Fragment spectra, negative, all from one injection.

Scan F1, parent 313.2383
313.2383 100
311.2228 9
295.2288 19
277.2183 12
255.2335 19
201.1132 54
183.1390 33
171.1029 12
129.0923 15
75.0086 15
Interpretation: Ion formula C18H33O4-; adduct and structure open. Class: Fatty Acyls. Possibly formed in the source. RT = 9.7 min CE 30.
Peak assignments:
  313.2383 precursor
  295.2288 C18H31O3-
  277.2183 C18H29O2-
  255.2335 C16H31O2-
  201.1132 C10H17O4-
  183.1390 C11H19O2-
  171.1029 C9H15O3-
  129.0923 C7H13O2-
  75.0086 C2H3O3-

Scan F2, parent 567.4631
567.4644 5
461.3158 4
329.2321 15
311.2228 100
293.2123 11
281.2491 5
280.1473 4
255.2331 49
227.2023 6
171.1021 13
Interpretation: Ion formula C34H63O6-; adduct and structure open. Class: Fatty Acyls. RT = 9.7 min CE 30.
Peak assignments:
  567.4644 precursor
  329.2321 C18H33O5-
  311.2228 C18H31O4-
  293.2123 C18H29O3-
  281.2491 C18H33O2-
  255.2331 C16H31O2-
  227.2023 C14H27O2-
  171.1021 C9H15O3-

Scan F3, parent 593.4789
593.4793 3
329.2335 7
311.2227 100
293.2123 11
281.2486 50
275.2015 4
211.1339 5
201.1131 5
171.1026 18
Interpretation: Ion formula C36H65O6-; adduct and structure open. Class: Fatty Acyls. RT = 9.5 min CE 30.
Peak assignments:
  593.4793 precursor
  329.2335 C18H33O5-
  311.2227 C18H31O4-
  293.2123 C18H29O3-
  281.2486 C18H33O2-
  275.2015 C18H27O2-
  211.1339 C12H19O3-
  201.1131 C10H17O4-
  171.1026 C9H15O3-

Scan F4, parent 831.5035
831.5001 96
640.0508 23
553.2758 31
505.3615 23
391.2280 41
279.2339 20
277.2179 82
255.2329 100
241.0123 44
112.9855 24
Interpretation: PI 16:0_18:3, C43H77O13P, [M-H]-; phosphatidylinositol by its class-specific fragments. RT = 9.6 min CE 30.
Peak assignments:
  831.5001 precursor
  553.2758 C25H46O11P-
  279.2339 C18H31O2-
  277.2179 C18H29O2-
  255.2329 C16H31O2-
  241.0123 C6H10O8P-

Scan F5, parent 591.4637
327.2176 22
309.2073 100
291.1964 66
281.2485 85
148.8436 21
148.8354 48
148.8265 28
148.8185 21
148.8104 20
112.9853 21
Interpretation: Ion formula C36H63O6-; adduct and structure open. Class: Fatty Acyls. RT = 9.6 min CE 30.
Peak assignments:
  327.2176 C18H31O5-
  309.2073 C18H29O4-
  291.1964 C18H27O3-
  281.2485 C18H33O2-

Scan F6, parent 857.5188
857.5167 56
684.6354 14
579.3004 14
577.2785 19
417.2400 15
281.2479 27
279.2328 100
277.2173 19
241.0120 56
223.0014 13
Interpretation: Lipid: PI 18:2_18:2 (C45H79O13P, [M-H]-). Double-bond positions are not determined. RT = 9.6 min CE 30.
Peak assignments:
  857.5167 precursor
  577.2785 C27H46O11P-
  417.2400 C21H38O6P-
  281.2479 C18H33O2-
  279.2328 C18H31O2-
  277.2173 C18H29O2-
  241.0120 C6H10O8P-
  223.0014 C6H8O7P-

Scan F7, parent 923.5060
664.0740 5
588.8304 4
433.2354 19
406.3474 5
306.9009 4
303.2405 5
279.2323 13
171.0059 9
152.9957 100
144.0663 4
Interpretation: [M-H]- of C45H82O15P2: DLCL 36:4, CCCCCC=CC=CCCCCCCCCC(=O)OCC(O)COP(=O)(O)OCC(O)COP(=O)(O)OCC(O)COC(=O)CCCCCCCCC=CC=CCCCCC, or an isomer much like it. Class: Glycerophospholipids. RT = 9.7 min CE 30.
Peak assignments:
  433.2354 C21H38O7P-
  279.2323 C18H31O2-
  171.0059 C3H8O6P-
  152.9957 C3H6O5P-
Candidates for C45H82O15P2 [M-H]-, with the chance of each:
  DLCL 36:4, CCCCCC=CC=CCCCCCCCCC(=O)OCC(O)COP(=O)(O)OCC(O)COP(=O)(O)OCC(O)COC(=O)CCCCCCCCC=CC=CCCCCC (41%)
  not listed (59%)

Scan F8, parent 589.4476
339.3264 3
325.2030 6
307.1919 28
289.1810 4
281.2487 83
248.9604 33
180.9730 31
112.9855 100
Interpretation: Ion formula C34H62NaO6-; adduct and structure open. Another ion of the same compound would help confirm this. RT = 9.6 min CE 30.
Peak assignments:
  325.2030 C18H29O5-
  307.1919 C18H27O4-
  289.1810 C18H25O3-
  281.2487 C18H33O2-
  112.9855 C2H2NaO4-

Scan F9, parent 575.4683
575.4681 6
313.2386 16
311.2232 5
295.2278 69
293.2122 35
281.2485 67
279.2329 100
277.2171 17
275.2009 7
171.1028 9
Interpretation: Ion formula C36H63O5-; adduct and structure open. RT = 9.6 min CE 30.
Peak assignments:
  575.4681 precursor
  313.2386 C18H33O4-
  311.2232 C18H31O4-
  295.2278 C18H31O3-
  293.2122 C18H29O3-
  281.2485 C18H33O2-
  279.2329 C18H31O2-
  277.2171 C18H29O2-
  275.2009 C18H27O2-
  171.1028 C9H15O3-

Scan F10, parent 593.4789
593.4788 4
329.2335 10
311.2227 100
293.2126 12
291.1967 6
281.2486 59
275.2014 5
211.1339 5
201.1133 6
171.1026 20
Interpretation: Ion formula C36H65O6-; adduct and structure open. RT = 9.6 min CE 30.
Peak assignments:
  593.4788 precursor
  329.2335 C18H33O5-
  311.2227 C18H31O4-
  293.2126 C18H29O3-
  291.1967 C18H27O3-
  281.2486 C18H33O2-
  275.2014 C18H27O2-
  211.1339 C12H19O3-
  201.1133 C10H17O4-
  171.1026 C9H15O3-

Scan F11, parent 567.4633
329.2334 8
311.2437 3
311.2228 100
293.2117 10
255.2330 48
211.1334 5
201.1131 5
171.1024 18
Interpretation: Ion formula C34H63O6-; adduct and structure open. Class: Fatty Acyls. RT = 9.5 min CE 30.
Peak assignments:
  329.2334 C18H33O5-
  311.2228 C18H31O4-
  293.2117 C18H29O3-
  255.2330 C16H31O2-
  211.1334 C12H19O3-
  201.1131 C10H17O4-
  171.1024 C9H15O3-

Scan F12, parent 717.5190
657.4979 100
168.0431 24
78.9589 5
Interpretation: Fragments are those of a sphingomyelin. Mass fits SM 32:2;O2, C37H73N2O6P, as [M+HCOO]-. Sum composition; the individual chains are not resolved. RT = 9.7 min CE 30.
Peak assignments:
  657.4979 C36H70N2O6P-
  168.0431 C4H11NO4P-
  78.9589 O3P-

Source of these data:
Organism or sample type: Helicoverpa armigera
Instrument: Thermo Fusion Tribrid Orbitrap
Preparation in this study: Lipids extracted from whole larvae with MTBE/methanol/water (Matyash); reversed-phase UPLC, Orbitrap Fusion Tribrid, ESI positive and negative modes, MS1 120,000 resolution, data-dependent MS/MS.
Method: negative mode
Treatment: artificial diet (control)
Medium: artificial diet
Material: whole larvae
Time: late response (48 h)
Project: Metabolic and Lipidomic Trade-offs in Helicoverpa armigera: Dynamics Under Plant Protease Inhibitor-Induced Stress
